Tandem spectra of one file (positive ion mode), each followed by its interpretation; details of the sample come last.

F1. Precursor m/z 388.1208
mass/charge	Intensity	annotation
70.0658	0.082	C4H8N+
72.0814	0.053	C4H10N+
84.0815	0.044	C5H10N+
86.0970	0.090	C5H12N+
164.0683	0.265	C7H11NNaO2+
167.9695	0.026
182.0788	0.649	C7H13NNaO3+
200.1035	0.040
226.0685	0.357	C8H13NNaO5+
388.1212	1.000	C14H23NNaO10+ (precursor)
Interpretation: Likely formula C14H23NO10 ([M+Na]+, ion C14H23NNaO10+). It comes off at 267 s.

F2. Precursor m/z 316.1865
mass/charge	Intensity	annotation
70.0658	0.787	C4H8N+
72.0815	0.619	C4H10N+
84.0450	0.240	C4H6NO+
86.0970	1.000	C5H12N+
102.0554	0.219	C4H8NO2+
104.0532	0.095
130.0500	0.129	C5H8NO3+
141.1023	0.119	C7H13N2O+
143.1180	0.445	C7H15N2O+
147.0764	0.116	C5H11N2O3+
148.0604	0.283	C5H10NO4+
158.0924	0.369	C6H12N3O2+
171.1127	0.135	C8H15N2O2+
185.1649	0.301	C10H21N2O+
187.0716	0.145	C7H11N2O4+
187.1076	0.249	C8H15N2O3+
213.1598	0.111	C11H21N2O2+
247.1109	0.231
Interpretation: Likely formula C14H25N3O5 ([M+H]+, ion C14H26N3O5+). It comes off at 218 s.

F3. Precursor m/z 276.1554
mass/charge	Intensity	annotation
72.0451	0.237	C3H6NO+
86.0970	1.000	C5H12N+
105.0663	0.295	C3H9N2O2+
114.0553	0.849	C5H8NO2+
115.0587	0.671
117.0661	0.309	C4H9N2O2+
126.0552	0.146	C6H8NO2+
132.1020	0.711	C6H14NO2+
138.0550	0.624	C7H8NO2+
142.0695	0.122
143.1179	0.326	C7H15N2O+
144.0656	0.144	C6H10NO3+
145.0608	0.373	C5H9N2O3+
162.0872	0.116	C5H12N3O3+
189.1234	0.383	C8H17N2O3+
201.1063	0.158
219.1167	0.164
245.0962	0.146
Interpretation: Likely formula C11H21N3O5 ([M+H]+, ion C11H22N3O5+). Class: Carboxylic acids and derivatives. It comes off at 267 s.

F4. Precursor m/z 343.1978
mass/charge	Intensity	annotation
70.0659	1.000	C4H8N+
71.0691	0.236
72.0816	0.112	C4H10N+
84.0812	0.076	C5H10N+
86.0970	0.177	C5H12N+
98.0604	0.096	C5H8NO+
116.0709	0.117	C5H10NO2+
133.0609	0.054	C4H9N2O3+
143.0818	0.063	C6H11N2O2+
157.0969	0.055	C7H13N2O2+
184.1533	0.059
209.0919	0.046	C10H13N2O3+
211.1443	0.049	C11H19N2O2+
212.1468	0.065
213.0867	0.116	C9H13N2O4+
214.0907	0.058
230.1136	0.233	C9H16N3O4+
231.1168	0.431
Interpretation: Likely formula C15H26N4O5 ([M+H]+, ion C15H27N4O5+). It comes off at 268 s.

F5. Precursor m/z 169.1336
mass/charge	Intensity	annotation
70.0659	0.065	C4H8N+
79.0548	0.023	C6H7+
95.0608	0.027	C5H7N2+
95.0860	0.026	C7H11+
98.0606	0.024	C5H8NO+
105.0703	0.026	C8H9+
108.0686	0.045
109.0651	0.042	C7H9O+
123.0808	0.037	C8H11O+
151.0755	0.022
151.1230	0.513	C9H15N2+
169.1336	1.000	C9H17N2O+ (precursor)
Interpretation: Composition C9H17N2O+; not identified further. It comes off at 263 s.

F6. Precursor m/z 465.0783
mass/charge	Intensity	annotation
98.9846	1.000	H4O4P+
99.0445	0.402	C5H7O2+
117.0549	0.171	C5H9O3+
135.0653	0.420	C5H11O4+
233.0422	0.269	C5H14O8P+
Interpretation: Composition C10H27O16P2+; not identified further. Class: Organic phosphoric acids and derivatives. It comes off at 218 s.
Candidates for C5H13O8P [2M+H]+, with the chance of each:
- Xylitol 5-phosphate, O=P(O)(O)OCC(O)C(O)C(O)CO 0.30
- other 0.70

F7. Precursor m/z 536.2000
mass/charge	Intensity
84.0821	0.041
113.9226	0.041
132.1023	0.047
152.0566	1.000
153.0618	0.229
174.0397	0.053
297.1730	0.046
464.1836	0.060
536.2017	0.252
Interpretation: Unassigned. It comes off at 252 s.

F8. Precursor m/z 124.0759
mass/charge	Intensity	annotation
79.0548	0.017	C6H7+
80.0500	0.036	C5H6N+
81.0704	0.021	C6H9+
96.0448	0.060	C5H6NO+
96.0812	0.219	C6H10N+
124.0758	1.000	C7H10NO+ (precursor)
Interpretation: Composition C7H10NO+; not identified further. It comes off at 253 s.

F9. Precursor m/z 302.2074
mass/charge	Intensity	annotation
70.0659	0.117	C4H8N+
84.0814	0.106	C5H10N+
86.0971	0.404	C5H12N+
87.0558	0.068	C3H7N2O+
87.1002	0.073
100.0762	0.073	C5H10NO+
112.1125	0.217	C7H14N+
115.0504	0.064	C4H7N2O2+
127.0506	0.078	C5H7N2O2+
132.1022	0.095	C6H14NO2+
143.1179	0.072	C7H15N2O+
156.1020	1.000	C8H14NO2+
158.1175	0.146	C8H16NO2+
172.0717	0.070	C6H10N3O3+
186.1319	0.069
189.1233	0.091	C8H17N2O3+
223.1073	0.074
285.1823	0.082	C14H25N2O4+
Interpretation: Best ion formula, uncertain: C14H28N3O4+. It comes off at 259 s.

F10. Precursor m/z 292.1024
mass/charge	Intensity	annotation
72.0452	0.148	C3H6NO+
85.0290	0.443	C4H5O2+
96.0449	0.254	C5H6NO+
97.0289	0.360	C5H5O2+
112.0396	0.329	C5H6NO2+
113.0237	0.235	C5H5O3+
114.0553	0.512	C5H8NO2+
124.0395	0.230	C6H6NO2+
125.0236	0.229	C6H5O3+
132.0656	0.295	C5H10NO3+
142.0500	1.000	C6H8NO3+
157.0496	0.783	C7H9O4+
160.0606	0.523	C6H10NO4+
169.0496	0.388	C8H9O4+
187.0601	0.352	C8H11O5+
202.0710	0.635	C8H12NO5+
250.0920	0.631	C9H16NO7+
292.1021	0.191	C11H18NO8+ (precursor)
Interpretation: Composition C11H18NO8+; not identified further. It comes off at 237 s.

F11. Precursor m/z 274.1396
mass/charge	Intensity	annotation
70.0658	0.078	C4H8N+
72.0451	0.250	C3H6NO+
84.0450	0.187	C4H6NO+
86.0970	0.267	C5H12N+
98.0605	0.496	C5H8NO+
101.0713	0.075	C4H9N2O+
114.0552	1.000	C5H8NO2+
115.0868	0.283	C5H11N2O+
130.0501	0.078	C5H8NO3+
131.0816	0.159	C5H11N2O2+
143.0815	0.193	C6H11N2O2+
144.0655	0.415	C6H10NO3+
157.1333	0.102	C8H17N2O+
161.0921	0.675	C6H13N2O3+
175.1192	0.054
185.1284	0.087	C9H17N2O2+
256.1300	0.060	C11H18N3O4+
274.1403	0.073	C11H20N3O5+ (precursor)
Interpretation: Likely formula C11H19N3O5 ([M+H]+, ion C11H20N3O5+). It comes off at 259 s.
Candidates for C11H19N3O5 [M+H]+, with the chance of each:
- CNC(=O)CCC(NC(=O)CCNC(C)=O)C(=O)O (in silico) 0.13
- CC(=O)NC(C)C(=O)NC(C)C(=O)NC(C)C(=O)O 0.12
- other 0.75

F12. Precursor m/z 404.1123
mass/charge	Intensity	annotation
70.0659	0.136	C4H8N+
72.0815	0.073	C4H10N+
86.0970	0.096	C5H12N+
97.0765	0.108	C5H9N2+
98.0606	0.885	C5H8NO+
115.0506	0.072	C4H7N2O2+
128.0710	0.084	C6H10NO2+
134.0965	0.079	C9H12N+
138.0788	0.047
143.0816	0.336	C6H11N2O2+
144.0658	1.000	C6H10NO3+
144.0770	0.132	C5H10N3O2+
171.0593	0.048	C7H11N2OS+
190.0530	0.099	C7H12NO3S+
197.0381	0.047	C8H9N2O2S+
215.0483	0.089	C8H11N2O3S+
215.1138	0.178
264.0798	0.049	C12H14N3O2S+
Interpretation: Likely formula C15H21N3O8S ([M+H]+, ion C15H22N3O8S+). It comes off at 234 s.
Candidates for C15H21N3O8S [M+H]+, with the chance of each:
- COC1(NC(=O)CCCC(N)C(=O)O)C(=O)N2C(C(=O)O)=C(CO)CSC21 0.44
- other 0.56

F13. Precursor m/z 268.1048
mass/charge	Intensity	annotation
120.0810	0.059	C8H10N+
136.0619	0.551	C5H6N5+
152.0568	1.000	C5H6N5O+
153.0408	0.052	C5H5N4O2+
222.1122	0.063
240.1035	0.052
Interpretation: Likely formula C10H13N5O4 ([M+H]+, ion C10H14N5O4+). Class: Purine nucleosides. It comes off at 269 s.
Candidates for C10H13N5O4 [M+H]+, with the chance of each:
- 2'-Deoxyguanosine, N=c1nc(O)c2ncn(C3CC(O)C(CO)O3)c2[nH]1 0.21
- O=c1[nH]c(NC2CC(O)C(CO)O2)nc2nc[nH]c12 0.04
- other 0.75

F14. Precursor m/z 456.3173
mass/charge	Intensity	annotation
70.0658	0.587	C4H8N+
72.0815	0.209	C4H10N+
84.0813	0.282	C5H10N+
86.0970	0.362	C5H12N+
104.0533	0.140
116.0709	0.186	C5H10NO2+
129.1023	0.213	C6H13N2O+
130.0865	0.148	C6H12NO2+
147.1127	0.223	C6H15N2O2+
185.1647	0.162	C10H21N2O+
187.1076	0.052	C8H15N2O3+
210.0798	0.095
213.1600	0.055	C11H21N2O2+
226.1545	0.138	C11H20N3O2+
244.1654	1.000	C11H22N3O3+
247.1111	0.192	C16H13N3+•
456.3185	0.413	C22H42N5O5+ (precursor)
Interpretation: Composition C22H42N5O5+; not identified further. Class: Polypeptides. It comes off at 253 s.

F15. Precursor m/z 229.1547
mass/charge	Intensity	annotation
70.0658	0.177	C4H8N+
71.0692	0.053
73.0291	0.052	C3H5O2+
74.0244	0.040	C2H4NO2+
74.0607	0.058	C3H8NO+
86.0606	1.000	C4H8NO+
87.0558	0.067	C3H7N2O+
88.0399	0.222	C3H6NO2+
98.0241	0.041	C4H4NO2+
99.0081	0.135	C4H3O3+
124.0395	0.063	C6H6NO2+
140.0706	0.090	C7H10NO2+
142.0863	0.058	C7H12NO2+
144.0657	0.045	C6H10NO3+
146.0813	0.041	C6H12NO3+
158.0812	0.520	C7H12NO3+
214.0347	0.050
Interpretation: Composition C11H21N2O3+; not identified further. Possibly formed in the source. It comes off at 224 s.

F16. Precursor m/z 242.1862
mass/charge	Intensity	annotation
84.0814	0.233	C5H10N+
85.0403	0.099	C3H5N2O+
86.0970	0.229	C5H12N+
112.0760	0.104	C6H10NO+
113.1076	0.116	C6H13N2+
129.1024	0.048	C6H13N2O+
141.1023	0.289	C7H13N2O+
152.1434	0.089	C10H18N+
169.0974	0.043	C8H13N2O2+
197.1649	0.244	C11H21N2O+
210.0876	0.080
225.1598	1.000	C12H21N2O2+
242.1864	0.733	C12H24N3O2+ (precursor)
Interpretation: Likely formula C12H23N3O2 ([M+H]+, ion C12H24N3O2+). It comes off at 266 s.
Candidates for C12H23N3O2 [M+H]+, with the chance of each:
- 3-(4-aminobutyl)-6-(2-methylpropyl)piperazine-2,5-dione, CC(C)CC1NC(=O)C(CCCCN)NC1=O 0.40
- 3-(4-aminobutyl)-6-[(2S)-butan-2-yl]piperazine-2,5-dione, CCC(C)C1NC(=O)C(CCCCN)NC1=O (in silico) 0.10
- other 0.50

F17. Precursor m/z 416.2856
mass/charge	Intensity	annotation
70.0659	0.104	C4H8N+
72.0814	0.256	C4H10N+
84.0814	0.285	C5H10N+
86.0970	0.901	C5H12N+
110.0719	0.072	C5H8N3+
129.1024	0.353	C6H13N2O+
130.0864	0.354	C6H12NO2+
143.1176	0.183	C7H15N2O+
147.1129	0.395	C6H15N2O2+
157.0976	0.066	C7H13N2O2+
215.1393	0.051	C10H19N2O3+
260.1949	0.092
317.2191	0.098	C14H29N4O4+
416.2868	1.000	C19H38N5O5+ (precursor)
Interpretation: Likely formula C19H37N5O5 ([M+H]+, ion C19H38N5O5+). Class: Polypeptides. It comes off at 259 s.

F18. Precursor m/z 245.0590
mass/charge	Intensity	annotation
70.0658	0.070	C4H8N+
90.0555	0.049	C3H8NO2+
114.0553	0.056	C5H8NO2+
125.0711	0.107	C6H9N2O+
144.0114	0.094	C5H6NO2S+
156.0114	1.000	C6H6NO2S+
171.0585	0.050	C7H11N2OS+
181.0971	0.244	C9H13N2O2+
185.0922	0.067	C8H13N2O3+
199.0536	0.674	C8H11N2O2S+
210.0219	0.108	C9H8NO3S+
217.0641	0.055	C8H13N2O3S+
245.0590	0.298	C9H13N2O4S+ (precursor)
Interpretation: Likely formula C9H12N2O4S ([M+H]+, ion C9H13N2O4S+). Class: Carboxylic acids and derivatives. It comes off at 242 s.

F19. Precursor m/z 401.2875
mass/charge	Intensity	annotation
70.0658	0.300	C4H8N+
72.0815	0.030	C4H10N+
74.0607	0.028	C3H8NO+
86.0970	0.664	C5H12N+
112.0871	0.038	C5H10N3+
115.0870	0.041	C5H11N2O+
116.0709	0.156	C5H10NO2+
130.0974	0.059	C5H12N3O+
156.1133	0.094	C7H14N3O+
157.0972	0.034	C7H13N2O2+
158.0923	0.096	C6H12N3O2+
173.0916	0.032	C7H13N2O3+
175.1190	0.502	C6H15N4O2+
199.1084	0.038	C9H15N2O3+
199.1806	0.140	C11H23N2O+
271.1761	0.070	C12H23N4O3+
366.2513	0.037	C18H32N5O3+
401.2870	1.000	C18H37N6O4+ (precursor)
Interpretation: [M+H]+ of C18H36N6O4: isoleucylleucylarginine, CCC(C)C(N)C(=O)NC(CC(C)C)C(=O)NC(CCCN=C(N)N)C(=O)O, or an isomer much like it. Class: Polypeptides. It comes off at 232 s.
Candidates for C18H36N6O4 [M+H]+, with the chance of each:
- leucylleucylarginine, CC(C)CC(N)C(=O)NC(CC(C)C)C(=O)NC(CCCN=C(N)N)C(=O)O 0.30
- isoleucylleucylarginine, CCC(C)C(N)C(=O)NC(CC(C)C)C(=O)NC(CCCN=C(N)N)C(=O)O 0.04
- leucylisoleucylarginine, CCC(C)C(NC(=O)C(N)CC(C)C)C(=O)NC(CCCN=C(N)N)C(=O)O 0.03
- other 0.63

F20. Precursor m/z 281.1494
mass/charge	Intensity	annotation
72.0814	1.000	C4H10N+ valine immonium
91.0547	0.060	C7H7+ benzyl/tropylium
119.0494	0.071	C8H7O+
136.0757	0.669	C8H10NO+ tyrosine immonium
165.0545	0.074	C9H9O3+
182.0811	0.162	C9H12NO3+
281.1491	0.092	C14H21N2O4+ (precursor)
Interpretation: [M+H]+ of Val-Tyr (C14H20N2O4); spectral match. CC(C)C(N)C(=O)NC(Cc1ccc(O)cc1)C(=O)O. Compound class: Carboxylic acids and derivatives. It comes off at 271 s.

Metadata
Source: Streptomyces clavuligerus
Mass spectrometer: Q Exactive
Study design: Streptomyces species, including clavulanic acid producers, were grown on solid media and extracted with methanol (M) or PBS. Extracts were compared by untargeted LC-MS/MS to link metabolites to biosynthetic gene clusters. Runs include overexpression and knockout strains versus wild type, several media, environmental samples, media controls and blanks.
This injection: extract: methanol; genotype: nocE overexpression
Project: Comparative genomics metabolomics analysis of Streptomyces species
